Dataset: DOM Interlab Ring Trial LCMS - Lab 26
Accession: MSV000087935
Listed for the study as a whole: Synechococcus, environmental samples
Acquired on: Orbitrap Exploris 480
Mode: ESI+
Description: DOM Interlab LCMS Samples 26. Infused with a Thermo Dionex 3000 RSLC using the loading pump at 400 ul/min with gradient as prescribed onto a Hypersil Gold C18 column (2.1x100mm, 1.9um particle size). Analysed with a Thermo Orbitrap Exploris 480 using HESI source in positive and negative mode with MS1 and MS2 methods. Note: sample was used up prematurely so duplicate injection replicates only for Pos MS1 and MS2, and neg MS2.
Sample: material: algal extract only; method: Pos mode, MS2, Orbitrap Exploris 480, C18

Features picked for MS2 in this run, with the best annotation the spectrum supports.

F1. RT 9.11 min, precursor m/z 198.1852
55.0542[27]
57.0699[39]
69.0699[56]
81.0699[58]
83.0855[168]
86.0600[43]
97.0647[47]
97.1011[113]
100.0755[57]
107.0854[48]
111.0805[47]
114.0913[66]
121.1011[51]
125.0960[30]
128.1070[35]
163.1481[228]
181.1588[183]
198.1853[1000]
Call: Ion formula C12H24NO+; adduct and structure open. Estimated probability 1.00.
Assigned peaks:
55.0542 C4H7+ (loss of C8H17NO)
57.0699 C4H9+ (loss of C8H15NO)
69.0699 C5H9+ (loss of C7H15NO)
81.0699 C6H9+ (loss of C6H15NO)
83.0855 C6H11+ (loss of C6H13NO)
86.0600 C4H8NO+ (loss of C8H16)
97.0647 C6H9O+ (loss of C6H15N)
97.1011 C7H13+ (loss of C5H11NO)
100.0755 C5H10NO+ (loss of C7H14)
107.0854 C8H11+ (loss of C4H13NO)
111.0805 C7H11O+ (loss of C5H13N)
114.0913 C6H12NO+ (loss of C6H12)
121.1011 C9H13+ (loss of C3H11NO)
125.0960 C8H13O+ (loss of C4H11N)
128.1070 C7H14NO+ (loss of C5H10)
163.1481 C12H19+ (loss of H2O + NH3)
181.1588 C12H21O+ (loss of NH3)
198.1853 precursor

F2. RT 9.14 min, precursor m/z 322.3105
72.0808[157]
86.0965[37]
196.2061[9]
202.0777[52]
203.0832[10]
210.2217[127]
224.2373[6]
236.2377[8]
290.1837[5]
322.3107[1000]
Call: Ion formula C21H40NO+; adduct and structure open. Estimated probability 0.98.
Assigned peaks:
72.0808 C4H10N+
86.0965 C5H12N+
196.2061 C13H26N+ (loss of C8H14O)
210.2217 C14H28N+ (loss of C7H12O)
236.2377 C16H30N+ (loss of C5H10O)
322.3107 precursor

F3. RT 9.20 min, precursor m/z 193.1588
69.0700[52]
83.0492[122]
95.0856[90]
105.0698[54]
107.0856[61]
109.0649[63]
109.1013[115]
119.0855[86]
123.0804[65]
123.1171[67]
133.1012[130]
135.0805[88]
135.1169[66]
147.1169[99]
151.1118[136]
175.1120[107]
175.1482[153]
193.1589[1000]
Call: Ion formula C13H21O+; adduct and structure open. Estimated probability 1.00.
Assigned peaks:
69.0700 C5H9+ (loss of C8H12O)
83.0492 C5H7O+ (loss of C8H14)
95.0856 C7H11+ (loss of C6H10O)
105.0698 C8H9+ (loss of C5H12O)
107.0856 C8H11+ (loss of C5H10O)
109.0649 C7H9O+ (loss of C6H12)
109.1013 C8H13+ (loss of C5H8O)
119.0855 C9H11+ (loss of C4H10O)
123.0804 C8H11O+ (loss of C5H10)
123.1171 C9H15+ (loss of C4H6O)
133.1012 C10H13+ (loss of C3H8O)
135.0805 C9H11O+ (loss of C4H10)
135.1169 C10H15+ (loss of C3H6O)
147.1169 C11H15+ (loss of C2H6O)
151.1118 C10H15O+ (loss of C3H6)
175.1482 C13H19+ (loss of H2O)
193.1589 precursor

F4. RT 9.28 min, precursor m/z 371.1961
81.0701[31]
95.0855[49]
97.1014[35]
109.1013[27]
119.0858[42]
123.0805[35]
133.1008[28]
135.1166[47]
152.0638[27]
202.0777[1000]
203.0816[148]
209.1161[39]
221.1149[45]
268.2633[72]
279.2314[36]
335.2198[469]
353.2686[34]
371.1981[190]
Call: Unassigned.

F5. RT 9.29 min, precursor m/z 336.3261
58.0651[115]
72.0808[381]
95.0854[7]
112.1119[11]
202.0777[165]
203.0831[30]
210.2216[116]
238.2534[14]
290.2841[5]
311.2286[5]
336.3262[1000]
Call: Ion formula C22H42NO+; adduct and structure open. Estimated probability 0.93.
Assigned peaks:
58.0651 C3H8N+
72.0808 C4H10N+
210.2216 C14H28N+ (loss of C8H14O)
336.3262 precursor

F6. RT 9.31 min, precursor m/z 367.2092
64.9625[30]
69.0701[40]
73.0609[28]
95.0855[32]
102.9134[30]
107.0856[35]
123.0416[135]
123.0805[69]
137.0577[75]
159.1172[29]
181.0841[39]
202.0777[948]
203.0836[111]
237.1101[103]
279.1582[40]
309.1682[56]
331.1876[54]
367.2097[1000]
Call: Unassigned.

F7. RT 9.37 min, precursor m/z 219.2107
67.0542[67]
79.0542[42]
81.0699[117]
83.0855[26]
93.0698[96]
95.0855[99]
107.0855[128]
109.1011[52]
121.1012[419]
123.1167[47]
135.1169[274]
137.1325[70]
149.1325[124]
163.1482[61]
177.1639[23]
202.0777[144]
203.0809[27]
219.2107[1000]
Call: Ion formula C16H27+; adduct and structure open. Estimated probability 1.00.
Assigned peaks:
67.0542 C5H7+ (loss of C11H20)
79.0542 C6H7+ (loss of C10H20)
81.0699 C6H9+ (loss of C10H18)
83.0855 C6H11+ (loss of C10H16)
93.0698 C7H9+ (loss of C9H18)
95.0855 C7H11+ (loss of C9H16)
107.0855 C8H11+ (loss of C8H16)
109.1011 C8H13+ (loss of C8H14)
121.1012 C9H13+ (loss of C7H14)
123.1167 C9H15+ (loss of C7H12)
135.1169 C10H15+ (loss of C6H12)
137.1325 C10H17+ (loss of C6H10)
149.1325 C11H17+ (loss of C5H10)
163.1482 C12H19+ (loss of C4H8)
177.1639 C13H21+ (loss of C3H6)
219.2107 precursor

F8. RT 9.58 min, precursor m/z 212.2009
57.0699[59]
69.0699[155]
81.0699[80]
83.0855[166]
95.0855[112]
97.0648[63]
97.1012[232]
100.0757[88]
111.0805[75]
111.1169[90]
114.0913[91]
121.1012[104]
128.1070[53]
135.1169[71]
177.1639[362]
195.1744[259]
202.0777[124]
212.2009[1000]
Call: Ion formula C13H26NO+; adduct and structure open. Estimated probability 1.00.
Assigned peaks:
57.0699 C4H9+ (loss of C9H17NO)
69.0699 C5H9+ (loss of C8H17NO)
81.0699 C6H9+ (loss of C7H17NO)
83.0855 C6H11+ (loss of C7H15NO)
95.0855 C7H11+ (loss of C6H15NO)
97.0648 C6H9O+ (loss of C7H17N)
97.1012 C7H13+ (loss of C6H13NO)
100.0757 C5H10NO+ (loss of C8H16)
111.0805 C7H11O+ (loss of C6H15N)
111.1169 C8H15+ (loss of C5H11NO)
114.0913 C6H12NO+ (loss of C7H14)
128.1070 C7H14NO+ (loss of C6H12)
135.1169 C10H15+ (loss of C3H11NO)
177.1639 C13H21+ (loss of H2O + NH3)
195.1744 C13H23O+ (loss of NH3)
212.2009 precursor

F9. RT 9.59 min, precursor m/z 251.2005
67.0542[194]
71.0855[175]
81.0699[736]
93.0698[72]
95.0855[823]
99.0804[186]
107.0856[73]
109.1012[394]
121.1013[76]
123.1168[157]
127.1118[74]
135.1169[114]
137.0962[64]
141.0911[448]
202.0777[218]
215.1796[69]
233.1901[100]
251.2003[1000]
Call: Ion formula C16H27O2+; adduct and structure open. Estimated probability 1.00.
Assigned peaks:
67.0542 C5H7+ (loss of C11H20O2)
71.0855 C5H11+ (loss of C11H16O2)
81.0699 C6H9+ (loss of C10H18O2)
93.0698 C7H9+ (loss of C9H18O2)
95.0855 C7H11+ (loss of C9H16O2)
99.0804 C6H11O+ (loss of C10H16O)
107.0856 C8H11+ (loss of C8H16O2)
109.1012 C8H13+ (loss of C8H14O2)
121.1013 C9H13+ (loss of C7H14O2)
123.1168 C9H15+ (loss of C7H12O2)
127.1118 C8H15O+ (loss of C8H12O)
135.1169 C10H15+ (loss of C6H12O2)
137.0962 C9H13O+ (loss of C7H14O)
141.0911 C8H13O2+ (loss of C8H14)
215.1796 C16H23+ (loss of 2 H2O)
233.1901 C16H25O+ (loss of H2O)
251.2003 precursor

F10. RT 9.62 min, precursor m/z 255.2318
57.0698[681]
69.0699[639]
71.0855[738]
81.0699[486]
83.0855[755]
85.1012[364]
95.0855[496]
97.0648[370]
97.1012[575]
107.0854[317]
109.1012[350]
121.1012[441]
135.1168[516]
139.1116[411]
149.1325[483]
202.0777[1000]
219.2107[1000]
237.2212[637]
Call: Ion formula C16H31O2+; adduct and structure open. Likely class: Fatty Acyls. Estimated probability 1.00.
Assigned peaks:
57.0698 C4H9+ (loss of C12H22O2)
69.0699 C5H9+ (loss of C11H22O2)
71.0855 C5H11+ (loss of C11H20O2)
81.0699 C6H9+ (loss of C10H22O2)
83.0855 C6H11+ (loss of C10H20O2)
85.1012 C6H13+ (loss of C10H18O2)
95.0855 C7H11+ (loss of C9H20O2)
97.0648 C6H9O+ (loss of C10H22O)
97.1012 C7H13+ (loss of C9H18O2)
107.0854 C8H11+ (loss of C8H20O2)
109.1012 C8H13+ (loss of C8H18O2)
121.1012 C9H13+ (loss of C7H18O2)
135.1168 C10H15+ (loss of C6H16O2)
139.1116 C9H15O+ (loss of C7H16O)
219.2107 C16H27+ (loss of 2 H2O)
237.2212 C16H29O+ (loss of H2O)

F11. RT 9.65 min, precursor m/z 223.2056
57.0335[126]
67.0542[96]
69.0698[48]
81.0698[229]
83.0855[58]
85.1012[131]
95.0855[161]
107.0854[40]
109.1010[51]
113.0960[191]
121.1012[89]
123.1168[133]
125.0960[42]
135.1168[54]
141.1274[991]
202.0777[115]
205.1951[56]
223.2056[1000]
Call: Ion formula C15H27O+; adduct and structure open. Estimated probability 1.00.
Assigned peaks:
57.0335 C3H5O+ (loss of C12H22)
67.0542 C5H7+ (loss of C10H20O)
69.0698 C5H9+ (loss of C10H18O)
81.0698 C6H9+ (loss of C9H18O)
83.0855 C6H11+ (loss of C9H16O)
85.1012 C6H13+ (loss of C9H14O)
95.0855 C7H11+ (loss of C8H16O)
109.1010 C8H13+ (loss of C7H14O)
113.0960 C7H13O+ (loss of C8H14)
121.1012 C9H13+ (loss of C6H14O)
123.1168 C9H15+ (loss of C6H12O)
125.0960 C8H13O+ (loss of C7H14)
135.1168 C10H15+ (loss of C5H12O)
141.1274 C9H17O+ (loss of C6H10)
205.1951 C15H25+ (loss of H2O)
223.2056 precursor

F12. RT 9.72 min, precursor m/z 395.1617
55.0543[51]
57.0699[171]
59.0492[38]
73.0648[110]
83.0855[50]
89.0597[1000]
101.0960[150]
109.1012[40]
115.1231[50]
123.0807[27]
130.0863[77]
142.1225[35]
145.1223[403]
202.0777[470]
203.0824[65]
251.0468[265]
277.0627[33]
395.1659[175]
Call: Ion C20H28O6P+, likely [M+H]+ of C20H27O6P; structure open. Estimated probability 0.92.
Assigned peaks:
55.0543 C4H7+
57.0699 C4H9+
73.0648 C4H9O+
83.0855 C6H11+
89.0597 C4H9O2+
101.0960 C6H13O+
109.1012 C8H13+
145.1223 C8H17O2+
251.0468 C12H12O4P+ (loss of C8H16O2)
395.1659 precursor
Chance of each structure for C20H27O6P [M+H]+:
CCCCOCCOCCOP(=O)(Oc1ccccc1)Oc1ccccc1 (in silico), p=0.20
not listed, p=0.80

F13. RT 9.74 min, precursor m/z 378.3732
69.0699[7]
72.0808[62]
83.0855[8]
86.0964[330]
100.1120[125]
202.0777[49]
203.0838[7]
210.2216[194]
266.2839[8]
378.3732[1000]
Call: Ion formula probably C25H48NO+. Estimated probability 0.69.
Assigned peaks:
72.0808 C4H10N+
86.0964 C5H12N+
100.1120 C6H14N+
210.2216 C14H28N+ (loss of C11H20O)
378.3732 precursor

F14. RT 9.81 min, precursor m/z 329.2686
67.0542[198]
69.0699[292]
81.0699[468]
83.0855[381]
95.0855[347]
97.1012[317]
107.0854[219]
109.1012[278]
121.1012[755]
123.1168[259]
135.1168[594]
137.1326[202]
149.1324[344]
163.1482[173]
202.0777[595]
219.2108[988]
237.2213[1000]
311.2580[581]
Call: Ion formula C19H37O4+; adduct and structure open. Likely class: Glycerolipids. Estimated probability 1.00.
Assigned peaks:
67.0542 C5H7+
69.0699 C5H9+
81.0699 C6H9+
83.0855 C6H11+
95.0855 C7H11+
97.1012 C7H13+
107.0854 C8H11+
109.1012 C8H13+
121.1012 C9H13+
123.1168 C9H15+
135.1168 C10H15+ (loss of C9H22O4)
137.1326 C10H17+ (loss of C9H20O4)
149.1324 C11H17+ (loss of C8H20O4)
163.1482 C12H19+ (loss of C7H18O4)
219.2108 C16H27+ (loss of C3H10O4)
237.2213 C16H29O+ (loss of C3H8O3)
311.2580 C19H35O3+ (loss of H2O)

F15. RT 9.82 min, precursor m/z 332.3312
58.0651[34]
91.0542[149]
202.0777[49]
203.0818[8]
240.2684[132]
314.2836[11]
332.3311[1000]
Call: [M]+ of C23H42N: Benzyl-dimethyl-tetradecylammonium, CCCCCCCCCCCCCC[N+](C)(C)Cc1ccccc1, or an isomer much like it. Likely class: Benzene and substituted derivatives. Estimated probability 0.94.
Assigned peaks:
58.0651 C3H8N+
91.0542 C7H7+
240.2684 C16H34N+ (loss of C7H8)
332.3311 precursor
Chance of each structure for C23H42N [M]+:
Benzyl-dimethyl-tetradecylammonium, CCCCCCCCCCCCCC[N+](C)(C)Cc1ccccc1, p=0.94
not listed, p=0.06

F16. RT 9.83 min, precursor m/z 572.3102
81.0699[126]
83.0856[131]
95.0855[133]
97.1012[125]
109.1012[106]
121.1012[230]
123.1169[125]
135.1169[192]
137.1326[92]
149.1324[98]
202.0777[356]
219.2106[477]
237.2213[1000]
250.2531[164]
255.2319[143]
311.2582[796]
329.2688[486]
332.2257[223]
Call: Ion formula C25H50NO11S+; adduct and structure open. Likely class: Glycerolipids. Estimated probability 0.99.
Assigned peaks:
81.0699 C6H9+
83.0856 C6H11+
95.0855 C7H11+
97.1012 C7H13+
109.1012 C8H13+
121.1012 C9H13+
123.1169 C9H15+
135.1169 C10H15+
137.1326 C10H17+
149.1324 C11H17+
219.2106 C16H27+
237.2213 C16H29O+
250.2531 C17H32N+
255.2319 C16H31O2+
311.2582 C19H35O3+
329.2688 C19H37O4+
332.2257 C17H34NO3S+

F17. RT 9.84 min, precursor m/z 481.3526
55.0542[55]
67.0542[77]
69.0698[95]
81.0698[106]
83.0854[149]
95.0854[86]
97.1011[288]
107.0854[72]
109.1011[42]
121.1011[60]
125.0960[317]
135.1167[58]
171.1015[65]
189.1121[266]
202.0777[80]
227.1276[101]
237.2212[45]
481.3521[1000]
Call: Ion formula probably C28H49O6+. Estimated probability 0.81.
Assigned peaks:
55.0542 C4H7+
67.0542 C5H7+
69.0698 C5H9+
81.0698 C6H9+
83.0854 C6H11+
95.0854 C7H11+
97.1011 C7H13+
107.0854 C8H11+
109.1011 C8H13+
121.1011 C9H13+
125.0960 C8H13O+
135.1167 C10H15+
171.1015 C9H15O3+
189.1121 C9H17O4+
227.1276 C12H19O4+
237.2212 C16H29O+
481.3521 precursor

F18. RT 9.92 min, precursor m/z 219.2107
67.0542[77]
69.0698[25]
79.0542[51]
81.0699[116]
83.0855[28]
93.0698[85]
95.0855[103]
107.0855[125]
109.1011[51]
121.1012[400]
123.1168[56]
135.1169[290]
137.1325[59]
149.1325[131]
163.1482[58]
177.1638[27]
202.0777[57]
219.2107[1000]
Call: Ion formula C16H27+; adduct and structure open. May be an in-source fragment. Estimated probability 1.00.
Assigned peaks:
67.0542 C5H7+ (loss of C11H20)
69.0698 C5H9+ (loss of C11H18)
79.0542 C6H7+ (loss of C10H20)
81.0699 C6H9+ (loss of C10H18)
83.0855 C6H11+ (loss of C10H16)
93.0698 C7H9+ (loss of C9H18)
95.0855 C7H11+ (loss of C9H16)
107.0855 C8H11+ (loss of C8H16)
109.1011 C8H13+ (loss of C8H14)
121.1012 C9H13+ (loss of C7H14)
123.1168 C9H15+ (loss of C7H12)
135.1169 C10H15+ (loss of C6H12)
137.1325 C10H17+ (loss of C6H10)
149.1325 C11H17+ (loss of C5H10)
163.1482 C12H19+ (loss of C4H8)
177.1638 C13H21+ (loss of C3H6)
219.2107 precursor

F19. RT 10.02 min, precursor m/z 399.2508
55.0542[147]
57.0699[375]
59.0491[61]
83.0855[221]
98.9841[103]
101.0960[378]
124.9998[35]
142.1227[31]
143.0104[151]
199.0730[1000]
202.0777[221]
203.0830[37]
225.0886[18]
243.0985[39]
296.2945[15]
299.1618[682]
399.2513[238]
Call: [M+H]+ of C18H39O7P: Tri(butoxyethyl)phosphate, CCCCOCCOP(=O)(OCCOCCCC)OCCOCCCC. Likely class: Organic phosphoric acids and derivatives. Estimated probability 0.97.
Assigned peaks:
55.0542 C4H7+
57.0699 C4H9+ (piece *CCCC)
59.0491 C3H7O+
83.0855 C6H11+
98.9841 H4O4P+
101.0960 C6H13O+ (piece *CCOCCCC)
143.0104 C2H8O5P+
199.0730 C6H16O5P+
299.1618 C12H28O6P+ (piece *OP(=O)(OCCOCCCC)OCCOCCCC)
399.2513 precursor
Chance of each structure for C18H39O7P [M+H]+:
Tri(butoxyethyl)phosphate, CCCCOCCOP(=O)(OCCOCCCC)OCCOCCCC, p=0.97
not listed, p=0.03

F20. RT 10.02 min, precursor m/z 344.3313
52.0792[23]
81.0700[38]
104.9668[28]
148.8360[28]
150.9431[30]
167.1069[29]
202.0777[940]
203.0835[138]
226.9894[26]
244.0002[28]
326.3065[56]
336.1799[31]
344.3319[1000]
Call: No annotation.

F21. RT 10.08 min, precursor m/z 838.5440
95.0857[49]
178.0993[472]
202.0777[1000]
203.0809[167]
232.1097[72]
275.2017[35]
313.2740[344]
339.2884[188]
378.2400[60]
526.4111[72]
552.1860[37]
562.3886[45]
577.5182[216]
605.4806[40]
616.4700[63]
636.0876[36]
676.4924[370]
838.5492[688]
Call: Unknown.

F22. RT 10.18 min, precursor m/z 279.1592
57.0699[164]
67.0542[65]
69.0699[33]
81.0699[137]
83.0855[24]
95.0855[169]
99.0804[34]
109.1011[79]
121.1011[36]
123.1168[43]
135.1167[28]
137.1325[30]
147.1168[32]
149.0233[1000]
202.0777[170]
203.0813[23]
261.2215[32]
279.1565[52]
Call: Level 3: C16H22O4 | [M+H]+ | Dibutyl phthalate or isomer | O=C(OCCCC)c1ccccc1C(=O)OCCCC Alternative with the same formula: O=C1CCC2(CC1)OOC1(O2)C2CC3CC(C2)CC1C3. (Benzenoids / Benzene and substituted derivatives).
Assigned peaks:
67.0542 C5H7+
69.0699 C5H9+
81.0699 C6H9+ (loss of C10H14O4)
95.0855 C7H11+ (loss of C9H12O4)
109.1011 C8H13+ (loss of C8H10O4)
121.1011 C9H13+ (loss of C7H10O4)
123.1168 C9H15+ (loss of C7H8O4)
135.1167 C10H15+ (loss of C6H8O4)
137.1325 C10H17+ (loss of C6H6O4)
149.0233 C8H5O3+ (loss of C8H18O)
279.1565 precursor

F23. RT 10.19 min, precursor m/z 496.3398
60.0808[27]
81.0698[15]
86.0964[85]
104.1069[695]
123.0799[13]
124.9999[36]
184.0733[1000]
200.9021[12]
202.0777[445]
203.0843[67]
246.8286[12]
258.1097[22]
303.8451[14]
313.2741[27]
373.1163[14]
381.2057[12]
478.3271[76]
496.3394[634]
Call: [M+H]+ of LPC 16:0, C24H50NO7P (rule-based lipid annotation).
Assigned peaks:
86.0964 C5H12N+
104.1069 C5H14NO+
184.0733 C5H15NO4P+
496.3394 precursor

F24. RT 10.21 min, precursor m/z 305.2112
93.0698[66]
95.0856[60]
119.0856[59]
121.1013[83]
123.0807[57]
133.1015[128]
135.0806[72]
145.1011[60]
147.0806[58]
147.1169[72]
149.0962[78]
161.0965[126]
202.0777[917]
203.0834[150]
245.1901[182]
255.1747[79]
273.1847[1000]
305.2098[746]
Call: Ion formula C19H29O3+; adduct and structure open. Estimated probability 1.00.
Assigned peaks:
93.0698 C7H9+
95.0856 C7H11+
119.0856 C9H11+ (loss of C10H18O3)
121.1013 C9H13+ (loss of C10H16O3)
123.0807 C8H11O+ (loss of C11H18O2)
133.1015 C10H13+ (loss of C9H16O3)
135.0806 C9H11O+ (loss of C10H18O2)
145.1011 C11H13+ (loss of C8H16O3)
147.0806 C10H11O+ (loss of C9H18O2)
147.1169 C11H15+ (loss of C8H14O3)
149.0962 C10H13O+ (loss of C9H16O2)
161.0965 C11H13O+ (loss of C8H16O2)
245.1901 C17H25O+ (loss of C2H4O2)
255.1747 C18H23O+ (loss of CH6O2)
273.1847 C18H25O2+ (loss of CH4O)
305.2098 precursor

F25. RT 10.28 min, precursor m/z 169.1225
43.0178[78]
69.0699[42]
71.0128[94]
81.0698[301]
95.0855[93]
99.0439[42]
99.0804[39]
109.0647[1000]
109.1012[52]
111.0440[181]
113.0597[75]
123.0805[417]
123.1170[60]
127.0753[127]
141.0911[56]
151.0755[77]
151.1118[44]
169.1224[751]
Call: Ion formula C10H17O2+; adduct and structure open. Estimated probability 1.00.
Assigned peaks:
43.0178 C2H3O+ (loss of C8H14O)
69.0699 C5H9+ (loss of C5H8O2)
71.0128 C3H3O2+ (loss of C7H14)
81.0698 C6H9+ (loss of C4H8O2)
95.0855 C7H11+ (loss of C3H6O2)
99.0439 C5H7O2+ (loss of C5H10)
109.0647 C7H9O+ (loss of C3H8O)
109.1012 C8H13+ (loss of C2H4O2)
111.0440 C6H7O2+ (loss of C4H10)
113.0597 C6H9O2+ (loss of C4H8)
123.0805 C8H11O+ (loss of C2H6O)
123.1170 C9H15+ (loss of CH2O2)
127.0753 C7H11O2+ (loss of C3H6)
141.0911 C8H13O2+ (loss of C2H4)
151.1118 C10H15O+ (loss of H2O)
169.1224 precursor

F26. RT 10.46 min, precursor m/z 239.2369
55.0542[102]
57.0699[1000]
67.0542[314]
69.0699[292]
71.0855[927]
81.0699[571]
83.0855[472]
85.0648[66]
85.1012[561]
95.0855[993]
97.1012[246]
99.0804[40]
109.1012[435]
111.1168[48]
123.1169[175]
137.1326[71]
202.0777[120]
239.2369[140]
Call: Ion formula C16H31O+; adduct and structure open. Likely class: Fatty Acyls. Estimated probability 1.00.
Assigned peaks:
55.0542 C4H7+ (loss of C12H24O)
57.0699 C4H9+ (loss of C12H22O)
67.0542 C5H7+ (loss of C11H24O)
69.0699 C5H9+ (loss of C11H22O)
71.0855 C5H11+ (loss of C11H20O)
81.0699 C6H9+ (loss of C10H22O)
83.0855 C6H11+ (loss of C10H20O)
85.0648 C5H9O+ (loss of C11H22)
85.1012 C6H13+ (loss of C10H18O)
95.0855 C7H11+ (loss of C9H20O)
97.1012 C7H13+ (loss of C9H18O)
109.1012 C8H13+ (loss of C8H18O)
111.1168 C8H15+ (loss of C8H16O)
123.1169 C9H15+ (loss of C7H16O)
137.1326 C10H17+ (loss of C6H14O)
239.2369 precursor

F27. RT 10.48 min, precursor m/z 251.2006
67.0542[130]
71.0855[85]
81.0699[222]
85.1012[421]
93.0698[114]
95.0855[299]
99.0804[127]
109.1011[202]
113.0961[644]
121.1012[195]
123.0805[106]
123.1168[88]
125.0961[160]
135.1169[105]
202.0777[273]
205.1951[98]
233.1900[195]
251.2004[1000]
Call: Ion formula C16H27O2+; adduct and structure open. Estimated probability 1.00.
Assigned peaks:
67.0542 C5H7+ (loss of C11H20O2)
71.0855 C5H11+ (loss of C11H16O2)
81.0699 C6H9+ (loss of C10H18O2)
85.1012 C6H13+ (loss of C10H14O2)
93.0698 C7H9+ (loss of C9H18O2)
95.0855 C7H11+ (loss of C9H16O2)
99.0804 C6H11O+ (loss of C10H16O)
109.1011 C8H13+ (loss of C8H14O2)
113.0961 C7H13O+ (loss of C9H14O)
121.1012 C9H13+ (loss of C7H14O2)
123.0805 C8H11O+ (loss of C8H16O)
123.1168 C9H15+ (loss of C7H12O2)
125.0961 C8H13O+ (loss of C8H14O)
135.1169 C10H15+ (loss of C6H12O2)
205.1951 C15H25+ (loss of CH2O2)
233.1900 C16H25O+ (loss of H2O)
251.2004 precursor

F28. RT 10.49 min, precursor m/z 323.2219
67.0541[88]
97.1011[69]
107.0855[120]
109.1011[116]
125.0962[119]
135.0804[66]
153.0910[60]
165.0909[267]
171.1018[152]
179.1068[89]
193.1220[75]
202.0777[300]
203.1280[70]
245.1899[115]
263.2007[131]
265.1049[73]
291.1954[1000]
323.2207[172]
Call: Ion formula C19H31O4+; adduct and structure open. Estimated probability 1.00.
Assigned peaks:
67.0541 C5H7+
97.1011 C7H13+
107.0855 C8H11+
109.1011 C8H13+
125.0962 C8H13O+ (loss of C11H18O3)
135.0804 C9H11O+ (loss of C10H20O3)
153.0910 C9H13O2+ (loss of C10H18O2)
165.0909 C10H13O2+ (loss of C9H18O2)
171.1018 C9H15O3+ (loss of C10H16O)
179.1068 C11H15O2+ (loss of C8H16O2)
193.1220 C12H17O2+ (loss of C7H14O2)
203.1280 C10H19O4+ (loss of C9H12)
245.1899 C17H25O+ (loss of C2H6O3)
263.2007 C17H27O2+ (loss of C2H4O2)
291.1954 C18H27O3+ (loss of CH4O)
323.2207 precursor

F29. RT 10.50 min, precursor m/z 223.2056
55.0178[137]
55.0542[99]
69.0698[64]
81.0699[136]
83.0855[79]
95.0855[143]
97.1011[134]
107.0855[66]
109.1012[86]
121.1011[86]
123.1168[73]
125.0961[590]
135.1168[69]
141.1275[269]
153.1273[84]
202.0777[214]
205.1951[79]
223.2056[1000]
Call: Ion C15H27O+, likely [M+H]+ of C15H26O; structure open. Estimated probability 0.97.
Assigned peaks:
55.0178 C3H3O+ (loss of C12H24)
55.0542 C4H7+ (loss of C11H20O)
69.0698 C5H9+ (loss of C10H18O)
81.0699 C6H9+ (loss of C9H18O)
83.0855 C6H11+ (loss of C9H16O)
95.0855 C7H11+ (loss of C8H16O)
97.1011 C7H13+ (loss of C8H14O)
107.0855 C8H11+ (loss of C7H16O)
109.1012 C8H13+ (loss of C7H14O)
121.1011 C9H13+ (loss of C6H14O)
123.1168 C9H15+ (loss of C6H12O)
125.0961 C8H13O+ (loss of C7H14)
135.1168 C10H15+ (loss of C5H12O)
141.1275 C9H17O+ (loss of C6H10)
153.1273 C10H17O+ (loss of C5H10)
205.1951 C15H25+ (loss of H2O)
223.2056 precursor
